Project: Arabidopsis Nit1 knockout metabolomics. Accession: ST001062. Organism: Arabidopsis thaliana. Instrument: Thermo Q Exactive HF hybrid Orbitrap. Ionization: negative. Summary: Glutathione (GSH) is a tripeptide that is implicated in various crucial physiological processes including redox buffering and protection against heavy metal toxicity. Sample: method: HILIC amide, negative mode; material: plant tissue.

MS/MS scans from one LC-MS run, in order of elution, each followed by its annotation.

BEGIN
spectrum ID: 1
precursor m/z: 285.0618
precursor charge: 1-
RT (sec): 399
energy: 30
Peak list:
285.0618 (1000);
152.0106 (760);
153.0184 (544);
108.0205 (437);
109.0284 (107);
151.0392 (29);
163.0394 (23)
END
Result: No confident match or formula.

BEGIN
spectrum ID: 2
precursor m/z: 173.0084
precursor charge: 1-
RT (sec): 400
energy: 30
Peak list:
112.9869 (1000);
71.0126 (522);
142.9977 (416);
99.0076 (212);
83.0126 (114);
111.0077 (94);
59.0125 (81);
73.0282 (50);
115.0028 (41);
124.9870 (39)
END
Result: Putatively Dehydroascorbic acid (C6H6O6, [M-H]-): O=C1OC(C(O)CO)C(=O)C1=O. Belongs to Organoheterocyclic compounds > Lactones.
Peak assignments: 59.0125 C2H3O2- acetate or sugar cross-ring ion; 71.0126 C3H3O2-; 73.0282 C3H5O2- loss of C3O4; 83.0126 C4H3O2- loss of C2H2O4; 99.0076 C4H3O3- loss of C2H2O3; 111.0077 C5H3O3- loss of CH2O3; 112.9869 C4HO4- from *C1OC(=O)C(=O)C1=O; 115.0028 C4H3O4- loss of C2H2O2; 142.9977 C5H3O5- loss of CH2O

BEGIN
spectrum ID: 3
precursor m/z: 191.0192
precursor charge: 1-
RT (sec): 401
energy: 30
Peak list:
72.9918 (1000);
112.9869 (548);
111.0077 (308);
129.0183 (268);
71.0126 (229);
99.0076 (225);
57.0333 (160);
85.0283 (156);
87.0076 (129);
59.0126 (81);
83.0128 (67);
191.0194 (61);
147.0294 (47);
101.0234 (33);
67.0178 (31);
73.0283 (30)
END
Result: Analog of sorbosonic acid (O=C(O)C(=O)C(O)C(O)C(O)CO); mass difference -2.0157, -H2. That gives C6H8O7 ([M-H]-). Treat the relationship as a lead only.
Peak assignments: 57.0333 C3H5O-; 59.0126 C2H3O2-; 71.0126 C3H3O2-; 72.9918 C2HO3-; 73.0283 C3H5O2-; 83.0128 C4H3O2-; 85.0283 C4H5O2-; 87.0076 C3H3O3-; 99.0076 C4H3O3- loss of C2H4O4; 101.0234 C4H5O3- loss of C2H2O4; 111.0077 C5H3O3- loss of CH4O4; 129.0183 C5H5O4- loss of CH2O3; 147.0294 C5H7O5- loss of CO2; 191.0194 C6H7O7- (precursor)

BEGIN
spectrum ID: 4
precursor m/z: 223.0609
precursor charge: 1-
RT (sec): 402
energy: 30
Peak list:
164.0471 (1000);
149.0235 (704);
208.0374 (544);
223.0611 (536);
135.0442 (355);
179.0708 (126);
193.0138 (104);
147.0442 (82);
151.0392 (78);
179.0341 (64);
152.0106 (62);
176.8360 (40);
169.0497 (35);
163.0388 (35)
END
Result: [M-H]-, C11H12O5, COc1cc(C=CC(=O)O)cc(OC)c1O, Sinapic acid [level 2]. Compound class: Cinnamic acids and derivatives.
Peak assignments: 135.0442 C8H7O2- loss of C3H4O3; 147.0442 C9H7O2- loss of C2H4O3; 149.0235 C8H5O3- loss of C3H6O2; 151.0392 C8H7O3- from *c1cc(OC)c(O)c(OC)c1; 163.0388 C9H7O3- coumarate; 164.0471 C9H8O3-•; 169.0497 C8H9O4- loss of C3H2O; 179.0708 C10H11O3- loss of CO2; 193.0138 C9H5O5- loss of C2H6; 208.0374 C10H8O5-•; 223.0611 C11H11O5- (precursor)

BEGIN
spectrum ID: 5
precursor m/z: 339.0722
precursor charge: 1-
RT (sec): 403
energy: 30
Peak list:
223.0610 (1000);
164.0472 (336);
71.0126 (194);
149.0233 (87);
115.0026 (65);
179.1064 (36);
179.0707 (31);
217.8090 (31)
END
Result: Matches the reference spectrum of Sinapoyl malate. Formula C15H16O9, ion [M-H]-, structure COc1cc(C=CC(=O)OC(CC(=O)O)C(=O)O)cc(OC)c1O. Class: Cinnamic acids and derivatives.
Peak assignments: 71.0126 C3H3O2-; 115.0026 C4H3O4- from *C(CC(=O)O)C(=O)O; 149.0233 C8H5O3-; 164.0472 C9H8O3-•; 179.0707 C10H11O3- from *C=Cc1cc(OC)c(O)c(OC)c1

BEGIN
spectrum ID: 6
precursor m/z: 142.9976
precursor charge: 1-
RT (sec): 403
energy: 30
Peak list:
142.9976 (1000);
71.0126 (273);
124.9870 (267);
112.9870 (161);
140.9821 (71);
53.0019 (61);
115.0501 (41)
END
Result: Ion formula C5H3O5-; adduct and structure open. (p = 1.00).
Peak assignments: 53.0019 C3HO- loss of C2H2O4; 71.0126 C3H3O2- loss of C2O3; 112.9870 C4HO4- loss of CH2O; 142.9976 C5H3O5- (precursor)

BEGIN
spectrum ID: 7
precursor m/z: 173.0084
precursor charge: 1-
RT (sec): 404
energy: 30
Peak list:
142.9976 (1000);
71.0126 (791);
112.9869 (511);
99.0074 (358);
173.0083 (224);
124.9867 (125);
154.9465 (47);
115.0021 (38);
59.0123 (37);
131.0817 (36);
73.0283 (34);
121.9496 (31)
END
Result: [M-H]-, C6H6O6, O=C1OC(C(O)CO)C(=O)C1=O, Dehydroascorbic acid [level 2]. Compound class: Organoheterocyclic compounds / Lactones.
Peak assignments: 59.0123 C2H3O2- acetate or sugar cross-ring ion; 71.0126 C3H3O2-; 73.0283 C3H5O2- loss of C3O4; 99.0074 C4H3O3- loss of C2H2O3; 112.9869 C4HO4- from *C1OC(=O)C(=O)C1=O; 115.0021 C4H3O4- loss of C2H2O2; 142.9976 C5H3O5- loss of CH2O; 173.0083 C6H5O6- (precursor)

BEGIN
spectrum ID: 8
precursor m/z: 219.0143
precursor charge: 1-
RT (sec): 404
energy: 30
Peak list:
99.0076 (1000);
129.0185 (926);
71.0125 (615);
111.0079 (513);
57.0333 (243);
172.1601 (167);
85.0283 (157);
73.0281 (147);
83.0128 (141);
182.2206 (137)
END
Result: Ion formula C7H7O8-; adduct and structure open. (p = 0.99).
Peak assignments: 57.0333 C3H5O-; 71.0125 C3H3O2-; 73.0281 C3H5O2-; 83.0128 C4H3O2-; 85.0283 C4H5O2-; 99.0076 C4H3O3-; 111.0079 C5H3O3-; 129.0185 C5H5O4- loss of C2H2O4

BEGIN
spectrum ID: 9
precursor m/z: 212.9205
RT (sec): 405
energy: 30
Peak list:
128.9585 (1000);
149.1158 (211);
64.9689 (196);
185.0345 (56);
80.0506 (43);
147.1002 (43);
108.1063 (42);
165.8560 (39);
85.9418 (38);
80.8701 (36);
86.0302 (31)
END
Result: Not annotated.

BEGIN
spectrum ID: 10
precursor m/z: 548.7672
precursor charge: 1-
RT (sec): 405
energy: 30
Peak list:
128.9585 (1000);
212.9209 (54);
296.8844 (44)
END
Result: Unassigned.

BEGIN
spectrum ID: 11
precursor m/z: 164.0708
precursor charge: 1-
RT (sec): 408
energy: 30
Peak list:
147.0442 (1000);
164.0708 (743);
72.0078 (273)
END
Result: Phenylalanine, NC(Cc1ccccc1)C(=O)O; C9H11NO2, [M-H]-. No standard was run. Likely class: Carboxylic acids and derivatives. (p = 0.97).
Peak assignments: 72.0078 C2H2NO2- loss of C7H8; 147.0442 C9H7O2- loss of NH3; 164.0708 C9H10NO2- (precursor)
Candidates for C9H11NO2 [M-H]-, with the chance of each: Phenylalanine, NC(Cc1ccccc1)C(=O)O: 97%; not listed: 3%

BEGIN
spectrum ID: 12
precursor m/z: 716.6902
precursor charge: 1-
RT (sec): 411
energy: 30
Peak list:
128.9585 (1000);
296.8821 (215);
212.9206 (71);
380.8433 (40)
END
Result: Unassigned.

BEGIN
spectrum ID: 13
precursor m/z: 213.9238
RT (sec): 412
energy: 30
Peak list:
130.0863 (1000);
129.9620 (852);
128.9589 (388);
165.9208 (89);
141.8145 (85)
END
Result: No annotation.

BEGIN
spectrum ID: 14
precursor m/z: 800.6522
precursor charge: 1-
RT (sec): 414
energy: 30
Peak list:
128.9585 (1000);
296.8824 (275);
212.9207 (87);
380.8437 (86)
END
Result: No annotation.

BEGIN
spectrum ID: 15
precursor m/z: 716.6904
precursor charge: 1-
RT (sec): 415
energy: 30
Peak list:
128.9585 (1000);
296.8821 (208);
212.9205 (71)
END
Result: Unassigned.

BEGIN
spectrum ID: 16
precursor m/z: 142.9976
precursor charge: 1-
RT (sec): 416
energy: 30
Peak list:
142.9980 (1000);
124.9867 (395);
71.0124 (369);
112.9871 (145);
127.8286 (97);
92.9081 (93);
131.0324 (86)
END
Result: Ion formula C5H3O5-; adduct and structure open. (p = 1.00).
Peak assignments: 71.0124 C3H3O2- loss of C2O3; 112.9871 C4HO4- loss of CH2O; 142.9980 C5H3O5- (precursor)

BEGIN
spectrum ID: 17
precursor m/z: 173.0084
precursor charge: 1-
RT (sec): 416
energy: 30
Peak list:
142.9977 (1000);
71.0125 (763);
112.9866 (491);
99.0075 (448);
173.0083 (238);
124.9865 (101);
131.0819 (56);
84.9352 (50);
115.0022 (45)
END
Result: Level 2: Dehydroascorbic acid | C6H6O6 | [M-H]- | O1C(=O)C(=O)C(=O)C1C(O)CO. (Organoheterocyclic compounds > Lactones).
Peak assignments: 71.0125 C3H3O2-; 99.0075 C4H3O3- loss of C2H2O3; 112.9866 C4HO4- from *C1OC(=O)C(=O)C1=O; 115.0022 C4H3O4- loss of C2H2O2; 142.9977 C5H3O5- loss of CH2O; 173.0083 C6H5O6- (precursor)

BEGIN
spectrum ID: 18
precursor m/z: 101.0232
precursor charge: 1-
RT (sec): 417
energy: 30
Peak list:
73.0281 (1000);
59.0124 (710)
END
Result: Ion formula C4H5O3-; adduct and structure open. (p = 0.91).
Peak assignments: 59.0124 C2H3O2- loss of C2H2O; 73.0281 C3H5O2- loss of CO

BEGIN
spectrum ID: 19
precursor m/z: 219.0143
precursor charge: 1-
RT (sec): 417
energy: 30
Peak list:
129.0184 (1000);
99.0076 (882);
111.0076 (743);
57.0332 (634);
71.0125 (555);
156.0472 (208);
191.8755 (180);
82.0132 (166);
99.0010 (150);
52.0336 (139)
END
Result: Ion formula C7H7O8-; adduct and structure open. (p = 0.99).
Peak assignments: 57.0332 C3H5O-; 71.0125 C3H3O2-; 99.0076 C4H3O3-; 111.0076 C5H3O3-; 129.0184 C5H5O4- loss of C2H2O4

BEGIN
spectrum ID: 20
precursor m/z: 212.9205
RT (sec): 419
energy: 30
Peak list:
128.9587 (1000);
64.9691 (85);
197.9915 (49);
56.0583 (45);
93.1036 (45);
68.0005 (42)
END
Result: Unknown.

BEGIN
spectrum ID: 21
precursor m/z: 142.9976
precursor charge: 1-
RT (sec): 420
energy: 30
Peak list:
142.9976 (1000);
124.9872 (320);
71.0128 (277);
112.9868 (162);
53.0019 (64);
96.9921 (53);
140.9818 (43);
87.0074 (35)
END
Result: Ion formula C5H3O5-; adduct and structure open. (p = 0.91).
Peak assignments: 53.0019 C3HO- loss of C2H2O4; 71.0128 C3H3O2- loss of C2O3; 87.0074 C3H3O3- loss of C2O2; 96.9921 C4HO3- loss of CH2O2; 112.9868 C4HO4- loss of CH2O; 142.9976 C5H3O5- (precursor)

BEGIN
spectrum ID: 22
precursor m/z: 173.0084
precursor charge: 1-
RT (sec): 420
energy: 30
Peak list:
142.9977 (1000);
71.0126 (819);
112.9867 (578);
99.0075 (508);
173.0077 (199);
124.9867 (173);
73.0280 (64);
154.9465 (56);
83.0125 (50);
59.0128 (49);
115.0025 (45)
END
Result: [M-H]- of Dehydroascorbic acid (C6H6O6); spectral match. O=C1OC(C(O)CO)C(=O)C1=O. (Lactones).
Peak assignments: 59.0128 C2H3O2- acetate or sugar cross-ring ion; 71.0126 C3H3O2-; 73.0280 C3H5O2- loss of C3O4; 83.0125 C4H3O2- loss of C2H2O4; 99.0075 C4H3O3- loss of C2H2O3; 112.9867 C4HO4- from *C1OC(=O)C(=O)C1=O; 115.0025 C4H3O4- loss of C2H2O2; 142.9977 C5H3O5- loss of CH2O; 173.0077 C6H5O6- (precursor)
